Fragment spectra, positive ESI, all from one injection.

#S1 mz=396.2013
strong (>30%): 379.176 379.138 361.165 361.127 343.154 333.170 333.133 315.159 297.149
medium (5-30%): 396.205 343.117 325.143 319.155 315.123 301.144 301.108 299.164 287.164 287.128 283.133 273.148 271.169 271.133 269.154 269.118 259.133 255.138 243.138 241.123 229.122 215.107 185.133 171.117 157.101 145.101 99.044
Likely formula C20H26O7 ([M+NH4]+, ion C20H30NO7+). It comes off at 349 s.
Fragment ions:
- 99.044 = C5H7O2+
- 145.101 = C11H13+
- 157.101 = C12H13+
- 171.117 = C13H15+
- 185.133 = C14H17+
- 215.107 = C14H15O2+ (loss of C6H15NO5)
- 229.122 = C15H17O2+ (loss of C5H13NO5)
- 243.138 = C16H19O2+ (loss of C4H11NO5)
- 255.138 = C17H19O2+ (loss of C3H11NO5)
- 259.133 = C16H19O3+ (loss of C4H11NO4)
- 269.118 = C17H17O3+ (loss of C3H13NO4)
- 269.154 = C18H21O2+ (loss of C2H9NO5)
- 271.133 = C17H19O3+ (loss of C3H11NO4)
- 271.169 = C18H23O2+ (loss of C2H7NO5)
- 273.148 = C17H21O3+ (loss of C3H9NO4)
- 283.133 = C18H19O3+ (loss of C2H11NO4)
- 287.128 = C17H19O4+ (loss of C3H11NO3)
- 287.164 = C18H23O3+ (loss of C2H7NO4)
- 297.149 = C19H21O3+ (loss of CH9NO4)
- 299.164 = C19H23O3+ (loss of CH7NO4)
- 301.108 = C17H17O5+ (loss of C3H13NO2)
- 301.144 = C18H21O4+ (loss of C2H9NO3)
- 315.123 = C18H19O5+ (loss of C2H11NO2)
- 315.159 = C19H23O4+ (loss of CH7NO3)
- 319.155 = C18H23O5+ (loss of C2H7NO2)
- 325.143 = C20H21O4+ (loss of H9NO3)
- 333.133 = C18H21O6+ (loss of C2H9NO)
- 333.170 = C19H25O5+ (loss of CH5NO2)
- 343.154 = C20H23O5+ (loss of 2 H2O + NH3)
- 361.165 = C20H25O6+ (loss of H2O + NH3)
- 379.176 = C20H27O7+ (loss of NH3)
- 396.205 = C20H30NO7+ precursor

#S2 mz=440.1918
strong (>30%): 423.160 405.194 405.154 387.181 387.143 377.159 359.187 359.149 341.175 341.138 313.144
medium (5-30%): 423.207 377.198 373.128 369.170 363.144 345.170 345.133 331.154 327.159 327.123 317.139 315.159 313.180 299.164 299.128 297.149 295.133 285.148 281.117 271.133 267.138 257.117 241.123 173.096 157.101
Likely formula C21H26O9 ([M+NH4]+, ion C21H30NO9+). It comes off at 351 s.
Fragment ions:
- 157.101 = C12H13+
- 173.096 = C12H13O+
- 241.123 = C16H17O2+ (loss of C5H13NO7)
- 257.117 = C16H17O3+ (loss of C5H13NO6)
- 267.138 = C18H19O2+ (loss of C3H11NO7)
- 271.133 = C17H19O3+ (loss of C4H11NO6)
- 281.117 = C18H17O3+ (loss of C3H13NO6)
- 285.148 = C18H21O3+ (loss of C3H9NO6)
- 295.133 = C19H19O3+ (loss of C2H11NO6)
- 297.149 = C19H21O3+ (loss of C2H9NO6)
- 299.128 = C18H19O4+ (loss of C3H11NO5)
- 299.164 = C19H23O3+ (loss of C2H7NO6)
- 313.144 = C19H21O4+ (loss of C2H9NO5)
- 313.180 = C20H25O3+ (loss of CH5NO6)
- 315.159 = C19H23O4+ (loss of C2H7NO5)
- 317.139 = C18H21O5+ (loss of C3H9NO4)
- 327.123 = C19H19O5+ (loss of C2H11NO4)
- 327.159 = C20H23O4+ (loss of CH7NO5)
- 331.154 = C19H23O5+ (loss of C2H7NO4)
- 341.138 = C20H21O5+ (loss of CH9NO4)
- 345.133 = C19H21O6+ (loss of C2H9NO3)
- 345.170 = C20H25O5+ (loss of CH5NO4)
- 359.149 = C20H23O6+ (loss of CH7NO3)
- 363.144 = C19H23O7+ (loss of C2H7NO2)
- 373.128 = C20H21O7+ (loss of CH9NO2)
- 377.159 = C20H25O7+ (loss of CH5NO2)
- 387.143 = C21H23O7+ (loss of 2 H2O + NH3)
- 405.154 = C21H25O8+ (loss of H2O + NH3)

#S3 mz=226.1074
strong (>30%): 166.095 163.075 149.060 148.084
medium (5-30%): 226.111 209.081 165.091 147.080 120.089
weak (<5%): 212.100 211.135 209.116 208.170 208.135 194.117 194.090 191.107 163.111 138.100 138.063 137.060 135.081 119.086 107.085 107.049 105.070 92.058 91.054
The ion is C11H16NO4+. It comes off at 353 s.
Fragment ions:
- 135.081 = C9H11O+ (loss of C2H5NO3)
- 147.080 = C10H11O+ (loss of CH5NO3)
- 149.060 = C9H9O2+ (loss of C2H7NO2)
- 163.075 = C10H11O2+ (loss of CH5NO2)
- 165.091 = C10H13O2+ (loss of CH3NO2)
- 209.081 = C11H13O4+ (loss of NH3)

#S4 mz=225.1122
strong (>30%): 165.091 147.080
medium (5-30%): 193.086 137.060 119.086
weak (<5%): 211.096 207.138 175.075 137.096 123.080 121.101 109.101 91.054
The ion is C12H17O4+. It comes off at 354 s.
Fragment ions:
- 91.054 = C7H7+ (loss of C5H10O4)
- 109.101 = C8H13+ (loss of C4H4O4)
- 119.086 = C9H11+ (loss of C3H6O4)
- 137.060 = C8H9O2+ (loss of C4H8O2)
- 147.080 = C10H11O+ (loss of C2H6O3)
- 165.091 = C10H13O2+ (loss of C2H4O2)
- 193.086 = C11H13O3+ (loss of CH4O)
- 211.096 = C11H15O4+ (loss of CH2)

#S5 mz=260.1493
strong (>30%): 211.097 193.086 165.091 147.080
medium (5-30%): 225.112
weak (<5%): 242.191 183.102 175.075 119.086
The ion is C12H22NO5+. It comes off at 354 s.
Fragment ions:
- 147.080 = C10H11O+ (loss of C2H11NO4)
- 165.091 = C10H13O2+ (loss of C2H9NO3)
- 193.086 = C11H13O3+ (loss of CH9NO2)
- 211.097 = C11H15O4+ (loss of CH7NO)
- 225.112 = C12H17O4+ (loss of H2O + NH3)

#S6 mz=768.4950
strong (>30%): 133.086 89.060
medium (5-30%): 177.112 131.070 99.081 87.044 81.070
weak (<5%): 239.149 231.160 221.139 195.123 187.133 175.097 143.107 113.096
Likely formula C34H70O17 ([M+NH4]+, ion C34H74NO17+). Likely class: Organooxygen compounds. It comes off at 357 s.
Chance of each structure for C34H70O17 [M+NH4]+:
- 0.07 CCC(CO)(COCCOCCOCCOCCOCCOCCOCCO)COCCOCCOCCOCCOCCOCCOCCO (in silico)
- 0.04 CCC(COCCOCCOCCOCCO)(COCCOCCOCCOCCOCCO)COCCOCCOCCOCCOCCO (in silico)
- 0.89 something else
Fragment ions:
- 81.070 = C6H9+
- 87.044 = C4H7O2+
- 89.060 = C4H9O2+
- 99.081 = C6H11O+
- 113.096 = C7H13O+
- 131.070 = C6H11O3+
- 133.086 = C6H13O3+
- 143.107 = C8H15O2+
- 177.112 = C8H17O4+

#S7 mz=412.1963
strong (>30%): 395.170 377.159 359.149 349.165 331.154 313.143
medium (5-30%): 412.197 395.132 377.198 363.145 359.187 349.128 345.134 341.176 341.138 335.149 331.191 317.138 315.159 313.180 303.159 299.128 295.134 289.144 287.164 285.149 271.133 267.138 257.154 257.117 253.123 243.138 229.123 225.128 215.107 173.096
Likely formula C20H26O8 ([M+NH4]+, ion C20H30NO8+). It comes off at 360 s.
Fragment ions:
- 173.096 = C12H13O+
- 215.107 = C14H15O2+ (loss of C6H15NO6)
- 225.128 = C16H17O+ (loss of C4H13NO7)
- 229.123 = C15H17O2+ (loss of C5H13NO6)
- 243.138 = C16H19O2+ (loss of C4H11NO6)
- 253.123 = C17H17O2+ (loss of C3H13NO6)
- 257.154 = C17H21O2+ (loss of C3H9NO6)
- 267.138 = C18H19O2+ (loss of C2H11NO6)
- 271.133 = C17H19O3+ (loss of C3H11NO5)
- 285.149 = C18H21O3+ (loss of C2H9NO5)
- 287.164 = C18H23O3+ (loss of C2H7NO5)
- 289.144 = C17H21O4+ (loss of C3H9NO4)
- 299.128 = C18H19O4+ (loss of C2H11NO4)
- 303.159 = C18H23O4+ (loss of C2H7NO4)
- 313.143 = C19H21O4+ (loss of CH9NO4)
- 315.159 = C19H23O4+ (loss of CH7NO4)
- 317.138 = C18H21O5+ (loss of C2H9NO3)
- 331.154 = C19H23O5+ (loss of CH7NO3)
- 335.149 = C18H23O6+ (loss of C2H7NO2)
- 341.138 = C20H21O5+ (loss of H9NO3)
- 345.134 = C19H21O6+ (loss of CH9NO2)
- 349.128 = C18H21O7+ (loss of C2H9NO)
- 349.165 = C19H25O6+ (loss of CH5NO2)
- 359.149 = C20H23O6+ (loss of 2 H2O + NH3)
- 363.145 = C19H23O7+ (loss of CH7NO)
- 377.159 = C20H25O7+ (loss of H2O + NH3)
- 395.170 = C20H27O8+ (loss of NH3)
- 412.197 = C20H30NO8+ precursor

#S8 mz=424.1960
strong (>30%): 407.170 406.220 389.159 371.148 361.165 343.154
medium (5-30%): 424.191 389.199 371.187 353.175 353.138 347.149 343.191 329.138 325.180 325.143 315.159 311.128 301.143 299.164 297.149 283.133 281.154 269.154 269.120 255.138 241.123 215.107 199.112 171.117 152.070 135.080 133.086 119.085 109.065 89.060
Likely formula C21H26O8 ([M+NH4]+, ion C21H30NO8+). It comes off at 361 s.
Fragment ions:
- 89.060 = C4H9O2+
- 109.065 = C7H9O+
- 119.085 = C9H11+
- 133.086 = C6H13O3+
- 135.080 = C9H11O+
- 152.070 = C8H10NO2+
- 171.117 = C13H15+
- 199.112 = C14H15O+
- 215.107 = C14H15O2+
- 241.123 = C16H17O2+ (loss of C5H13NO6)
- 255.138 = C17H19O2+ (loss of C4H11NO6)
- 269.154 = C18H21O2+ (loss of C3H9NO6)
- 281.154 = C19H21O2+ (loss of C2H9NO6)
- 283.133 = C18H19O3+ (loss of C3H11NO5)
- 297.149 = C19H21O3+ (loss of C2H9NO5)
- 299.164 = C19H23O3+ (loss of C2H7NO5)
- 301.143 = C18H21O4+ (loss of C3H9NO4)
- 311.128 = C19H19O4+ (loss of C2H11NO4)
- 315.159 = C19H23O4+ (loss of C2H7NO4)
- 325.143 = C20H21O4+ (loss of CH9NO4)
- 329.138 = C19H21O5+ (loss of C2H9NO3)
- 343.154 = C20H23O5+ (loss of CH7NO3)
- 347.149 = C19H23O6+ (loss of C2H7NO2)
- 353.138 = C21H21O5+ (loss of H9NO3)
- 361.165 = C20H25O6+ (loss of CH5NO2)
- 371.148 = C21H23O6+ (loss of 2 H2O + NH3)
- 389.159 = C21H25O7+ (loss of H2O + NH3)
- 407.170 = C21H27O8+ (loss of NH3)

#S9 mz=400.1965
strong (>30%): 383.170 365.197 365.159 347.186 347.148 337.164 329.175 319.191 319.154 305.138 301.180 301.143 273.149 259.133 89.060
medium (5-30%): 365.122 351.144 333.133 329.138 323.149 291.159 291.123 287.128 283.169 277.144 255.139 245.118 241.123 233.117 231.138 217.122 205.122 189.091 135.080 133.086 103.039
Likely formula C19H26O8 ([M+NH4]+, ion C19H30NO8+). It comes off at 362 s.
Fragment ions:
- 89.060 = C4H9O2+
- 103.039 = C4H7O3+
- 133.086 = C6H13O3+
- 135.080 = C9H11O+
- 189.091 = C12H13O2+
- 205.122 = C13H17O2+ (loss of C6H13NO6)
- 217.122 = C14H17O2+ (loss of C5H13NO6)
- 231.138 = C15H19O2+ (loss of C4H11NO6)
- 233.117 = C14H17O3+ (loss of C5H13NO5)
- 241.123 = C16H17O2+ (loss of C3H13NO6)
- 255.139 = C17H19O2+ (loss of C2H11NO6)
- 259.133 = C16H19O3+ (loss of C3H11NO5)
- 273.149 = C17H21O3+ (loss of C2H9NO5)
- 277.144 = C16H21O4+ (loss of C3H9NO4)
- 287.128 = C17H19O4+ (loss of C2H11NO4)
- 291.123 = C16H19O5+ (loss of C3H11NO3)
- 291.159 = C17H23O4+ (loss of C2H7NO4)
- 301.143 = C18H21O4+ (loss of CH9NO4)
- 305.138 = C17H21O5+ (loss of C2H9NO3)
- 319.154 = C18H23O5+ (loss of CH7NO3)
- 323.149 = C17H23O6+ (loss of C2H7NO2)
- 329.138 = C19H21O5+ (loss of H9NO3)
- 333.133 = C18H21O6+ (loss of CH9NO2)
- 337.164 = C18H25O6+ (loss of CH5NO2)
- 347.148 = C19H23O6+ (loss of 2 H2O + NH3)
- 351.144 = C18H23O7+ (loss of CH7NO)
- 365.159 = C19H25O7+ (loss of H2O + NH3)
- 383.170 = C19H27O8+ (loss of NH3)

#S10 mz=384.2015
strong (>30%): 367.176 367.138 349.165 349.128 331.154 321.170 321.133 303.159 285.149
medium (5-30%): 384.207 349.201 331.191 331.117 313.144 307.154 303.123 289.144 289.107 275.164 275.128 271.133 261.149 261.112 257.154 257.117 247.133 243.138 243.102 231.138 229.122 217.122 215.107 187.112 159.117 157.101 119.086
Likely formula C19H26O7 ([M+NH4]+, ion C19H30NO7+). It comes off at 364 s.
Fragment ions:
- 119.086 = C9H11+
- 157.101 = C12H13+
- 159.117 = C12H15+
- 187.112 = C13H15O+ (loss of C6H15NO6)
- 217.122 = C14H17O2+ (loss of C5H13NO5)
- 231.138 = C15H19O2+ (loss of C4H11NO5)
- 243.138 = C16H19O2+ (loss of C3H11NO5)
- 247.133 = C15H19O3+ (loss of C4H11NO4)
- 257.117 = C16H17O3+ (loss of C3H13NO4)
- 257.154 = C17H21O2+ (loss of C2H9NO5)
- 261.149 = C16H21O3+ (loss of C3H9NO4)
- 271.133 = C17H19O3+ (loss of C2H11NO4)
- 275.128 = C16H19O4+ (loss of C3H11NO3)
- 275.164 = C17H23O3+ (loss of C2H7NO4)
- 285.149 = C18H21O3+ (loss of CH9NO4)
- 289.107 = C16H17O5+ (loss of C3H13NO2)
- 289.144 = C17H21O4+ (loss of C2H9NO3)
- 303.123 = C17H19O5+ (loss of C2H11NO2)
- 303.159 = C18H23O4+ (loss of CH7NO3)
- 307.154 = C17H23O5+ (loss of C2H7NO2)
- 313.144 = C19H21O4+ (loss of H9NO3)
- 321.133 = C17H21O6+ (loss of C2H9NO)
- 321.170 = C18H25O5+ (loss of CH5NO2)
- 331.154 = C19H23O5+ (loss of 2 H2O + NH3)
- 349.165 = C19H25O6+ (loss of H2O + NH3)
- 367.176 = C19H27O7+ (loss of NH3)
- 384.207 = C19H30NO7+ precursor

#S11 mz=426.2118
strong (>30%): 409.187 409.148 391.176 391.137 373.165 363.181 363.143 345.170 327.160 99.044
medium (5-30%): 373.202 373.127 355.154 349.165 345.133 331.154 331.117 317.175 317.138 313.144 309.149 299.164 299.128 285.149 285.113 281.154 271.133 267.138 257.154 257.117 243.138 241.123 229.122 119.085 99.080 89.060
Likely formula C21H28O8 ([M+NH4]+, ion C21H32NO8+). It comes off at 366 s.
Fragment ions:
- 89.060 = C4H9O2+
- 99.044 = C5H7O2+
- 99.080 = C6H11O+
- 119.085 = C9H11+
- 229.122 = C15H17O2+ (loss of C6H15NO6)
- 243.138 = C16H19O2+ (loss of C5H13NO6)
- 257.154 = C17H21O2+ (loss of C4H11NO6)
- 267.138 = C18H19O2+ (loss of C3H13NO6)
- 281.154 = C19H21O2+ (loss of C2H11NO6)
- 285.149 = C18H21O3+ (loss of C3H11NO5)
- 299.128 = C18H19O4+ (loss of C3H13NO4)
- 299.164 = C19H23O3+ (loss of C2H9NO5)
- 309.149 = C20H21O3+ (loss of CH11NO5)
- 313.144 = C19H21O4+ (loss of C2H11NO4)
- 317.138 = C18H21O5+ (loss of C3H11NO3)
- 317.175 = C19H25O4+ (loss of C2H7NO4)
- 327.160 = C20H23O4+ (loss of CH9NO4)
- 331.117 = C18H19O6+ (loss of C3H13NO2)
- 331.154 = C19H23O5+ (loss of C2H9NO3)
- 345.133 = C19H21O6+ (loss of C2H11NO2)
- 345.170 = C20H25O5+ (loss of CH7NO3)
- 349.165 = C19H25O6+ (loss of C2H7NO2)
- 355.154 = C21H23O5+ (loss of H9NO3)
- 363.143 = C19H23O7+ (loss of C2H9NO)
- 363.181 = C20H27O6+ (loss of CH5NO2)
- 373.165 = C21H25O6+ (loss of 2 H2O + NH3)
- 391.176 = C21H27O7+ (loss of H2O + NH3)
- 409.187 = C21H29O8+ (loss of NH3)

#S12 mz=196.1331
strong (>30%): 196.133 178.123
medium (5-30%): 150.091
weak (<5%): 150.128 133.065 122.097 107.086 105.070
The ion is C11H18NO2+. It comes off at 366 s.
Fragment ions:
- 150.091 = C9H12NO+ (loss of C2H6O)
- 178.123 = C11H16NO+ (loss of H2O)
- 196.133 = C11H18NO2+ precursor

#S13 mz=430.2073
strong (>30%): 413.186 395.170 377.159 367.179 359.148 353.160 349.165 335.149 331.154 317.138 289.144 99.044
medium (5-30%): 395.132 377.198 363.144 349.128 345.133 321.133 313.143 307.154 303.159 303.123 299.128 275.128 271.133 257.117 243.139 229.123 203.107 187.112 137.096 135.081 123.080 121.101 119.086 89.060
Likely formula C20H28O9 ([M+NH4]+, ion C20H32NO9+). It comes off at 368 s.
Fragment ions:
- 89.060 = C4H9O2+
- 99.044 = C5H7O2+
- 119.086 = C9H11+
- 121.101 = C9H13+
- 123.080 = C8H11O+
- 135.081 = C9H11O+
- 137.096 = C9H13O+
- 187.112 = C13H15O+
- 203.107 = C13H15O2+
- 229.123 = C15H17O2+
- 271.133 = C17H19O3+ (loss of C3H13NO6)
- 289.144 = C17H21O4+ (loss of C3H11NO5)
- 299.128 = C18H19O4+ (loss of C2H13NO5)
- 303.123 = C17H19O5+ (loss of C3H13NO4)
- 303.159 = C18H23O4+ (loss of C2H9NO5)
- 307.154 = C17H23O5+ (loss of C3H9NO4)
- 313.143 = C19H21O4+ (loss of CH11NO5)
- 317.138 = C18H21O5+ (loss of C2H11NO4)
- 321.133 = C17H21O6+ (loss of C3H11NO3)
- 331.154 = C19H23O5+ (loss of CH9NO4)
- 335.149 = C18H23O6+ (loss of C2H9NO3)
- 345.133 = C19H21O6+ (loss of CH11NO3)
- 349.128 = C18H21O7+ (loss of C2H11NO2)
- 349.165 = C19H25O6+ (loss of CH7NO3)
- 353.160 = C18H25O7+ (loss of C2H7NO2)
- 359.148 = C20H23O6+ (loss of H9NO3)
- 363.144 = C19H23O7+ (loss of CH9NO2)
- 377.159 = C20H25O7+ (loss of 2 H2O + NH3)
- 395.170 = C20H27O8+ (loss of H2O + NH3)

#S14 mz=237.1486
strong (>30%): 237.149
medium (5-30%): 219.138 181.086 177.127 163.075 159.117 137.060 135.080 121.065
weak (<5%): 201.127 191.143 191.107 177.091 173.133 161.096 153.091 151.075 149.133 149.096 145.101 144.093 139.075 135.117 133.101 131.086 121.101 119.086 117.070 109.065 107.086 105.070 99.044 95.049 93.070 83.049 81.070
Likely formula C14H20O3 ([M+H]+, ion C14H21O3+). It comes off at 370 s.
Fragment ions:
- 81.070 = C6H9+ (loss of C8H12O3)
- 83.049 = C5H7O+ (loss of C9H14O2)
- 93.070 = C7H9+ (loss of C7H12O3)
- 95.049 = C6H7O+ (loss of C8H14O2)
- 99.044 = C5H7O2+ (loss of C9H14O)
- 105.070 = C8H9+ (loss of C6H12O3)
- 107.086 = C8H11+ (loss of C6H10O3)
- 109.065 = C7H9O+ (loss of C7H12O2)
- 117.070 = C9H9+ (loss of C5H12O3)
- 119.086 = C9H11+ (loss of C5H10O3)
- 121.065 = C8H9O+ (loss of C6H12O2)
- 121.101 = C9H13+ (loss of C5H8O3)
- 131.086 = C10H11+ (loss of C4H10O3)
- 133.101 = C10H13+ (loss of C4H8O3)
- 135.080 = C9H11O+ (loss of C5H10O2)
- 135.117 = C10H15+ (loss of C4H6O3)
- 137.060 = C8H9O2+ (loss of C6H12O)
- 139.075 = C8H11O2+ (loss of C6H10O)
- 145.101 = C11H13+ (loss of C3H8O3)
- 149.096 = C10H13O+ (loss of C4H8O2)
- 149.133 = C11H17+ (loss of C3H4O3)
- 151.075 = C9H11O2+ (loss of C5H10O)
- 153.091 = C9H13O2+ (loss of C5H8O)
- 159.117 = C12H15+ (loss of C2H6O3)
- 161.096 = C11H13O+ (loss of C3H8O2)
- 163.075 = C10H11O2+ (loss of C4H10O)
- 173.133 = C13H17+ (loss of CH2O2 + H2O)
- 177.091 = C11H13O2+ (loss of C3H8O)
- 177.127 = C12H17O+ (loss of C2H4O2)
- 181.086 = C10H13O3+ (loss of C4H8)
- 191.107 = C12H15O2+ (loss of C2H6O)
- 191.143 = C13H19O+ (loss of CH2O2)
- 201.127 = C14H17O+ (loss of 2 H2O)
- 219.138 = C14H19O2+ (loss of H2O)
- 237.149 = C14H21O3+ precursor

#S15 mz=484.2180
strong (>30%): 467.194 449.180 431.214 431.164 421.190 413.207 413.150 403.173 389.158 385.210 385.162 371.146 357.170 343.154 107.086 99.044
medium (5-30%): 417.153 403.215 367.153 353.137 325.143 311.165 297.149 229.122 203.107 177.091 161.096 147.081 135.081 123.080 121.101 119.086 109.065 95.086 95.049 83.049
The ion is C23H34NO10+. It comes off at 371 s.
Fragment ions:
- 83.049 = C5H7O+
- 95.049 = C6H7O+
- 95.086 = C7H11+
- 99.044 = C5H7O2+
- 107.086 = C8H11+
- 109.065 = C7H9O+
- 119.086 = C9H11+
- 121.101 = C9H13+
- 123.080 = C8H11O+
- 135.081 = C9H11O+
- 147.081 = C10H11O+
- 161.096 = C11H13O+
- 177.091 = C11H13O2+
- 203.107 = C13H15O2+
- 229.122 = C15H17O2+
- 311.165 = C20H23O3+ (loss of C3H11NO7)
- 325.143 = C20H21O4+ (loss of C3H13NO6)
- 343.154 = C20H23O5+ (loss of C3H11NO5)
- 357.170 = C21H25O5+ (loss of C2H9NO5)
- 367.153 = C22H23O5+ (loss of CH11NO5)
- 385.210 = C19H31NO7+•
- 431.214 = C20H33NO9+•
- 449.180 = C23H29O9+ (loss of H2O + NH3)

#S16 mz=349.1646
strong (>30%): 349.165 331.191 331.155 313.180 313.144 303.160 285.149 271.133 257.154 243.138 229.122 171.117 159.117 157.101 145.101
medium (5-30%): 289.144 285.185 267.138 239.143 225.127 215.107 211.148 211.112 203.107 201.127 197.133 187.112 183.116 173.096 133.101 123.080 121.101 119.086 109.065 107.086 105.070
The ion is C19H25O6+. It comes off at 373 s.
Fragment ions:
- 105.070 = C8H9+
- 107.086 = C8H11+
- 109.065 = C7H9O+
- 119.086 = C9H11+
- 121.101 = C9H13+
- 123.080 = C8H11O+
- 133.101 = C10H13+
- 145.101 = C11H13+
- 157.101 = C12H13+ (loss of C7H12O6)
- 159.117 = C12H15+ (loss of C7H10O6)
- 171.117 = C13H15+ (loss of C6H10O6)
- 173.096 = C12H13O+ (loss of C7H12O5)
- 183.116 = C14H15+ (loss of C5H10O6)
- 187.112 = C13H15O+ (loss of C6H10O5)
- 197.133 = C15H17+ (loss of C4H8O6)
- 201.127 = C14H17O+ (loss of C5H8O5)
- 203.107 = C13H15O2+ (loss of C6H10O4)
- 211.112 = C15H15O+ (loss of C4H10O5)
- 211.148 = C16H19+ (loss of C3H6O6)
- 215.107 = C14H15O2+ (loss of C5H10O4)
- 225.127 = C16H17O+ (loss of C3H8O5)
- 229.122 = C15H17O2+ (loss of C4H8O4)
- 239.143 = C17H19O+ (loss of C2H6O5)
- 243.138 = C16H19O2+ (loss of C3H6O4)
- 257.154 = C17H21O2+ (loss of C2H4O4)
- 267.138 = C18H19O2+ (loss of CH6O4)
- 271.133 = C17H19O3+ (loss of C2H6O3)
- 285.149 = C18H21O3+ (loss of CH2O2 + H2O)
- 289.144 = C17H21O4+ (loss of C2H4O2)
- 303.160 = C18H23O4+ (loss of CH2O2)
- 313.144 = C19H21O4+ (loss of 2 H2O)
- 331.155 = C19H23O5+ (loss of H2O)
- 349.165 = C19H25O6+ precursor

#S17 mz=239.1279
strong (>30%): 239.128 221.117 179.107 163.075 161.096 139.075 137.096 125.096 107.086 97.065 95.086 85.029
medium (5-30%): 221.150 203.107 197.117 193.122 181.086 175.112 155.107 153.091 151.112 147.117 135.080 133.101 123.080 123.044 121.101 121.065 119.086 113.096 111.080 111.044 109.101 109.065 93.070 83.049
Likely formula C13H18O4 ([M+H]+, ion C13H19O4+). It comes off at 376 s.
Fragment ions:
- 83.049 = C5H7O+ (loss of C8H12O3)
- 85.029 = C4H5O2+ (loss of C9H14O2)
- 93.070 = C7H9+ (loss of C6H10O4)
- 95.086 = C7H11+ (loss of C6H8O4)
- 97.065 = C6H9O+ (loss of C7H10O3)
- 107.086 = C8H11+ (loss of C5H8O4)
- 109.065 = C7H9O+ (loss of C6H10O3)
- 109.101 = C8H13+ (loss of C5H6O4)
- 111.044 = C6H7O2+ (loss of C7H12O2)
- 111.080 = C7H11O+ (loss of C6H8O3)
- 113.096 = C7H13O+ (loss of C6H6O3)
- 119.086 = C9H11+ (loss of C4H8O4)
- 121.065 = C8H9O+ (loss of C5H10O3)
- 121.101 = C9H13+ (loss of C4H6O4)
- 123.044 = C7H7O2+ (loss of C6H12O2)
- 123.080 = C8H11O+ (loss of C5H8O3)
- 125.096 = C8H13O+ (loss of C5H6O3)
- 133.101 = C10H13+ (loss of C3H6O4)
- 135.080 = C9H11O+ (loss of C4H8O3)
- 137.096 = C9H13O+ (loss of C4H6O3)
- 139.075 = C8H11O2+ (loss of C5H8O2)
- 147.117 = C11H15+ (loss of C2H4O4)
- 151.112 = C10H15O+ (loss of C3H4O3)
- 153.091 = C9H13O2+ (loss of C4H6O2)
- 155.107 = C9H15O2+ (loss of C4H4O2)
- 161.096 = C11H13O+ (loss of C2H6O3)
- 163.075 = C10H11O2+ (loss of C3H8O2)
- 175.112 = C12H15O+ (loss of CH2O2 + H2O)
- 179.107 = C11H15O2+ (loss of C2H4O2)
- 181.086 = C10H13O3+ (loss of C3H6O)
- 193.122 = C12H17O2+ (loss of CH2O2)
- 197.117 = C11H17O3+ (loss of C2H2O)
- 203.107 = C13H15O2+ (loss of 2 H2O)
- 221.117 = C13H17O3+ (loss of H2O)
- 239.128 = C13H19O4+ precursor

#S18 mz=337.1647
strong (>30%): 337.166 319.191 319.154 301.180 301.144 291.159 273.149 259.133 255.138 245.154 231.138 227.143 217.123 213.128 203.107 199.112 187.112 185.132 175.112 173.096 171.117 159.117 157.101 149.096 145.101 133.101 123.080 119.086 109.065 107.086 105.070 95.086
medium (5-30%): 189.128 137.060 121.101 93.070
The ion is C18H25O6+. It comes off at 377 s.
Fragment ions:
- 93.070 = C7H9+
- 95.086 = C7H11+
- 105.070 = C8H9+
- 107.086 = C8H11+
- 109.065 = C7H9O+
- 119.086 = C9H11+
- 121.101 = C9H13+
- 123.080 = C8H11O+
- 133.101 = C10H13+
- 137.060 = C8H9O2+
- 145.101 = C11H13+ (loss of C7H12O6)
- 149.096 = C10H13O+ (loss of C8H12O5)
- 157.101 = C12H13+ (loss of C6H12O6)
- 159.117 = C12H15+ (loss of C6H10O6)
- 171.117 = C13H15+ (loss of C5H10O6)
- 173.096 = C12H13O+ (loss of C6H12O5)
- 175.112 = C12H15O+ (loss of C6H10O5)
- 185.132 = C14H17+ (loss of C4H8O6)
- 187.112 = C13H15O+ (loss of C5H10O5)
- 189.128 = C13H17O+ (loss of C5H8O5)
- 199.112 = C14H15O+ (loss of C4H10O5)
- 203.107 = C13H15O2+ (loss of C5H10O4)
- 213.128 = C15H17O+ (loss of C3H8O5)
- 217.123 = C14H17O2+ (loss of C4H8O4)
- 227.143 = C16H19O+ (loss of C2H6O5)
- 231.138 = C15H19O2+ (loss of C3H6O4)
- 245.154 = C16H21O2+ (loss of C2H4O4)
- 255.138 = C17H19O2+ (loss of CH6O4)
- 259.133 = C16H19O3+ (loss of C2H6O3)
- 273.149 = C17H21O3+ (loss of CH2O2 + H2O)
- 291.159 = C17H23O4+ (loss of CH2O2)
- 301.144 = C18H21O4+ (loss of 2 H2O)
- 319.154 = C18H23O5+ (loss of H2O)
- 337.166 = C18H25O6+ precursor

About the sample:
Source given for the study: environmental samples
Instrument: Q Exactive
Study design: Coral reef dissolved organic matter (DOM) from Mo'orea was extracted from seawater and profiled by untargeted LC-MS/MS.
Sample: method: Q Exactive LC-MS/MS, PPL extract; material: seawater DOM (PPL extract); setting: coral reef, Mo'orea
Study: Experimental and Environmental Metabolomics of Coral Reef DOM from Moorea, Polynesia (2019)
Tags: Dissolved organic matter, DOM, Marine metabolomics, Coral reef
